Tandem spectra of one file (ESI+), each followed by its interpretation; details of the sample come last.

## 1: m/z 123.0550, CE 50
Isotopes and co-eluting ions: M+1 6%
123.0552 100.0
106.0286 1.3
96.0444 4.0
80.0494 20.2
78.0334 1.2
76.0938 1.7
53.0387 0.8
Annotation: [M+H]+ of Nicotinamide (C6H6N2O); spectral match. NC(=O)c1cccnc1. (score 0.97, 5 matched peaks). Elutes at 741 s.
Peak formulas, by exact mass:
- m/z 53.0387 C4H5+ loss of C2H2N2O
- m/z 78.0334 C5H4N+ loss of CH3NO
- m/z 80.0494 C5H6N+ loss of HNCO
- m/z 96.0444 C5H6NO+ loss of HCN
- m/z 106.0286 C6H4NO+ loss of NH3
- m/z 123.0552 precursor

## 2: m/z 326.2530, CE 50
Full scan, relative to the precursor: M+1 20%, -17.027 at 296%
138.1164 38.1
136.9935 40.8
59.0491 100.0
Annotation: Ion formula C15H36NO6+; adduct and structure open. This ion alone may not settle the call. Elutes at 51 s.
Peak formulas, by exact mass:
- m/z 59.0491 C3H7O+

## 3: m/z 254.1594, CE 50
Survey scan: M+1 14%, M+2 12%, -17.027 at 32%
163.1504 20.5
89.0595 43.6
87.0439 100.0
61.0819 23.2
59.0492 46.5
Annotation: Ion formula C10H24NO6+; adduct and structure open. Elutes at 55 s.
Peak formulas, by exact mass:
- m/z 59.0492 C3H7O+
- m/z 87.0439 C4H7O2+
- m/z 89.0595 C4H9O2+

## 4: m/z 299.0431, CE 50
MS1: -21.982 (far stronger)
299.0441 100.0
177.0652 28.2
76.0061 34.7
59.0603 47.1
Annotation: Ion formula C8H17KN2NaO4S+; adduct and structure open. This ion alone may not settle the call. Elutes at 587 s.
Peak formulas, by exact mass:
- m/z 59.0603 C2H7N2+
- m/z 76.0061 C4N2+•
- m/z 177.0652 C7H15KNaO+
- m/z 299.0441 precursor

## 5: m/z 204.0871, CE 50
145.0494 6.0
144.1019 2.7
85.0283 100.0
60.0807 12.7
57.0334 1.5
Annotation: Ion formula C8H14NO5+; adduct and structure open. Elutes at 303 s.
Peak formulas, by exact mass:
- m/z 60.0807 C3H10N+
- m/z 85.0283 C4H5O2+
- m/z 145.0494 C6H9O4+ loss of C2H5NO

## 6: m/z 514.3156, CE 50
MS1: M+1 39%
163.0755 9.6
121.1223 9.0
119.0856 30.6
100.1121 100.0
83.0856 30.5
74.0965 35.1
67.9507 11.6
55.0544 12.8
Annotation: Best ion formula, uncertain: C30H44NO6+. Elutes at 48 s.
Peak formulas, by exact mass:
- m/z 55.0544 C4H7+
- m/z 74.0965 C4H12N+
- m/z 83.0856 C6H11+
- m/z 100.1121 C6H14N+
- m/z 119.0856 C9H11+
- m/z 163.0755 C10H11O2+

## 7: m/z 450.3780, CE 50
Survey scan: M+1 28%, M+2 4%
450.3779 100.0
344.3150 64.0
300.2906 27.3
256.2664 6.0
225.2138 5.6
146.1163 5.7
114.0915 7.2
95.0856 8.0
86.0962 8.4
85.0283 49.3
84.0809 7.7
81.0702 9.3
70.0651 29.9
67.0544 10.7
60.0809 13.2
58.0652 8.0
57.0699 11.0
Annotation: Best ion formula, uncertain: C24H52NO6+. Elutes at 55 s.
Peak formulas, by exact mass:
- m/z 57.0699 C4H9+
- m/z 58.0652 C3H8N+
- m/z 60.0809 C3H10N+
- m/z 67.0544 C5H7+
- m/z 70.0651 C4H8N+
- m/z 81.0702 C6H9+
- m/z 84.0809 C5H10N+
- m/z 85.0283 C4H5O2+
- m/z 86.0962 C5H12N+
- m/z 95.0856 C7H11+
- m/z 114.0915 C6H12NO+
- m/z 344.3150 C20H42NO3+
- m/z 450.3779 precursor

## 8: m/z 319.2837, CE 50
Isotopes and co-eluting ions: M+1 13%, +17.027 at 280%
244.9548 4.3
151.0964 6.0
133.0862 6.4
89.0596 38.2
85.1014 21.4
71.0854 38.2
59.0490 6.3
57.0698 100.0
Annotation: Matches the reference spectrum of Triethylene Glycol Monododecyl Ether. Formula C18H38O4, ion [M+H]+, structure CCCCCCCCCCCCOCCOCCOCCO. Branching and double-bond position are not determined by this spectrum. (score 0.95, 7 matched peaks). Elutes at 46 s.
Peak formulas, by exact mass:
- m/z 57.0698 C4H9+
- m/z 59.0490 C3H7O+
- m/z 71.0854 C5H11+
- m/z 85.1014 C6H13+
- m/z 151.0964 C6H15O4+

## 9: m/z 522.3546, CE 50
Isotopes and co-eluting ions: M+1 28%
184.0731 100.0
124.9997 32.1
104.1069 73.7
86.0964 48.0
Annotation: Ion formula C26H53NO7P+; adduct and structure open. Elutes at 60 s.
Peak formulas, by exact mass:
- m/z 86.0964 C5H12N+
- m/z 104.1069 C5H14NO+
- m/z 124.9997 C2H6O4P+
- m/z 184.0731 C5H15NO4P+

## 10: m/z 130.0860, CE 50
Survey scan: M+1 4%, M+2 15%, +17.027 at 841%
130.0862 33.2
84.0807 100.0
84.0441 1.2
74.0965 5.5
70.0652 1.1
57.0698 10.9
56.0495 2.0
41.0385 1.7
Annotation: Pipecolic acid, C6H11NO2, [M+H]+, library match (level 2). SMILES O=C(O)C1CCCCN1. Belongs to Organic acids and derivatives / Carboxylic acids and derivatives. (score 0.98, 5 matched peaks). Elutes at 803 s.
Peak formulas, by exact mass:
- m/z 56.0495 C3H6N+ loss of C3H6O2
- m/z 57.0698 C4H9+ loss of C2H3NO2
- m/z 74.0965 C4H12N+ loss of C2O2
- m/z 84.0441 C4H6NO+ loss of C2H6O
- m/z 84.0807 C5H10N+ tetrahydropyridinium (piperidine type)
- m/z 130.0862 precursor

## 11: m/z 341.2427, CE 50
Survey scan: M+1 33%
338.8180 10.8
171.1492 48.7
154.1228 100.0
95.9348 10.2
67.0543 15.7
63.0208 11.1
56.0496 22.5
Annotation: Best ion formula, uncertain: C18H33N2O4+. Elutes at 92 s.
Peak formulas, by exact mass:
- m/z 56.0496 C3H6N+
- m/z 67.0543 C5H7+
- m/z 154.1228 C9H16NO+
- m/z 171.1492 C9H19N2O+

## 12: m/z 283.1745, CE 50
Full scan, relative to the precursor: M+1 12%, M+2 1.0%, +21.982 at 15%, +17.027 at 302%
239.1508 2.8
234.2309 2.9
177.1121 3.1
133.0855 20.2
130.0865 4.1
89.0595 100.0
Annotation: Hexaethylene glycol, OCCOCCOCCOCCOCCOCCO; C12H26O7, [M+H]+. No standard was run. Class: Organooxygen compounds. Elutes at 56 s.
Ranked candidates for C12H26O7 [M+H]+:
- Hexaethylene glycol, OCCOCCOCCOCCOCCOCCO, p=91%
- not listed, p=9%
Peak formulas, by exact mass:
- m/z 89.0595 C4H9O2+
- m/z 133.0855 C6H13O3+

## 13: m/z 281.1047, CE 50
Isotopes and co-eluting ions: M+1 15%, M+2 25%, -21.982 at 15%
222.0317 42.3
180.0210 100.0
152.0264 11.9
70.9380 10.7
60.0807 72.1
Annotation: Ion formula C14H18ClN2O2+; adduct and structure open. Elutes at 140 s.
Peak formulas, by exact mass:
- m/z 60.0807 C3H10N+
- m/z 152.0264 C8H7ClN+
- m/z 180.0210 C9H7ClNO+
- m/z 222.0317 C11H9ClNO2+ loss of C3H9N

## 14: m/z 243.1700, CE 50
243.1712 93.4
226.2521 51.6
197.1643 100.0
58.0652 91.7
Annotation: Ion formula C12H23N2O3+; adduct and structure open. Elutes at 311 s.
Peak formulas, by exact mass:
- m/z 58.0652 C3H8N+
- m/z 197.1643 C11H21N2O+ loss of CH2O2
- m/z 243.1712 precursor

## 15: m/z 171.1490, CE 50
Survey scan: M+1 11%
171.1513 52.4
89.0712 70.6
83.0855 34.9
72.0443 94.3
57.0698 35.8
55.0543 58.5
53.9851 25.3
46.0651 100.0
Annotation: Level 3: C9H18N2O | [M+H]+ | 1-Cyclohexyl-3-ethylurea or isomer | CCNC(=O)NC1CCCCC1. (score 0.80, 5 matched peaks). Elutes at 372 s.
Peak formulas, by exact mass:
- m/z 46.0651 C2H8N+
- m/z 55.0543 C4H7+
- m/z 72.0443 C3H6NO+ loss of C6H13N
- m/z 83.0855 C6H11+ loss of C3H8N2O
- m/z 89.0712 C3H9N2O+ loss of C6H10

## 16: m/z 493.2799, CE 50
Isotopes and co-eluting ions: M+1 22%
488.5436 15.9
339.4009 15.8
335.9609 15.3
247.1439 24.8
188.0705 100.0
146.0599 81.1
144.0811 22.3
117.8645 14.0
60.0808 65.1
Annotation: Ion formula C28H37N4O4+; adduct and structure open. Elutes at 185 s.
Ranked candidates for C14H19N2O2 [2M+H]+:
- Hypaphorine, C[N+](C)(C)C(Cc1c[nH]c2ccccc12)C(=O)O, p=30%
- not listed, p=70%
Peak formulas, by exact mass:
- m/z 60.0808 C3H10N+
- m/z 144.0811 C10H10N+
- m/z 146.0599 C9H8NO+
- m/z 188.0705 C11H10NO2+
- m/z 247.1439 C14H19N2O2+

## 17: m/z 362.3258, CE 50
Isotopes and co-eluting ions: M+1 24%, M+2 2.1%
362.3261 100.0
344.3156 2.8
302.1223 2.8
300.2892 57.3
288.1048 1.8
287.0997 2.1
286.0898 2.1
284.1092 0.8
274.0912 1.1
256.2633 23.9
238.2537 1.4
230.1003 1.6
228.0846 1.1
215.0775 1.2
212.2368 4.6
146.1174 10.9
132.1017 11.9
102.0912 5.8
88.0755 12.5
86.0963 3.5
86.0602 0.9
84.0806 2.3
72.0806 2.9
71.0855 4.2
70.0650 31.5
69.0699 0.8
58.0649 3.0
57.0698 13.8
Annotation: Ion formula C20H44NO4+; adduct and structure open. Class: Organonitrogen compounds. Elutes at 54 s.
Peak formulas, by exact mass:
- m/z 57.0698 C4H9+
- m/z 58.0649 C3H8N+
- m/z 70.0650 C4H8N+
- m/z 71.0855 C5H11+
- m/z 72.0806 C4H10N+
- m/z 84.0806 C5H10N+
- m/z 86.0963 C5H12N+
- m/z 88.0755 C4H10NO+
- m/z 102.0912 C5H12NO+
- m/z 132.1017 C6H14NO2+
- m/z 146.1174 C7H16NO2+
- m/z 212.2368 C14H30N+
- m/z 256.2633 C16H34NO+
- m/z 300.2892 C18H38NO2+ loss of C2H6O2
- m/z 344.3156 C20H42NO3+ loss of H2O
- m/z 362.3261 precursor

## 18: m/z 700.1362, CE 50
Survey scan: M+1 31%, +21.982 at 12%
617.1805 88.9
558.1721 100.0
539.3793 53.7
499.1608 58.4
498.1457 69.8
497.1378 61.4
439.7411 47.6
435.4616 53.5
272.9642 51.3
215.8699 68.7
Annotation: Best formula C26H29ClF3N3O14 as [M+H]+; not identified further. Elutes at 90 s.

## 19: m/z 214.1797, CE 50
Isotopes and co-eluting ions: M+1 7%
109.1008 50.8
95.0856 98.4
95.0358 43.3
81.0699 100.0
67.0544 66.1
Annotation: Ion formula C12H24NO2+; adduct and structure open. Elutes at 50 s.
Peak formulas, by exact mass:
- m/z 67.0544 C5H7+
- m/z 81.0699 C6H9+
- m/z 95.0856 C7H11+
- m/z 109.1008 C8H13+

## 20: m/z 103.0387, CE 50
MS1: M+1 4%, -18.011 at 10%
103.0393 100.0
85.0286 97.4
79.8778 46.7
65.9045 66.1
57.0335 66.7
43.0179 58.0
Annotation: Ion formula C4H7O3+; adduct and structure open. Possibly formed in the source. Elutes at 447 s.
Peak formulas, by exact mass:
- m/z 43.0179 C2H3O+ loss of C2H4O2
- m/z 57.0335 C3H5O+ loss of CH2O2
- m/z 85.0286 C4H5O2+ loss of H2O
- m/z 103.0393 precursor

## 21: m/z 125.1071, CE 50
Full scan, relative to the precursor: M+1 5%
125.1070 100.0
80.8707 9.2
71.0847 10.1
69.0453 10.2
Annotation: Ion formula C7H13N2+; adduct and structure open. Elutes at 20 s.
Peak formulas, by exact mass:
- m/z 69.0453 C3H5N2+ loss of C4H8
- m/z 71.0847 C5H11+ loss of C2H2N2
- m/z 125.1070 precursor

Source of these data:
Sample origin: Homo sapiens (uninfected)
Instrument: Thermo Orbitrap Exploris 240
Sample metadata: material: red blood cells; time: 12 h; treatment: vehicle (DMSO); health: uninfected; chromatography: HILIC; Atlantis Premier BEH Z-HILIC (100 x 2.1mm, 1.7um)
Project: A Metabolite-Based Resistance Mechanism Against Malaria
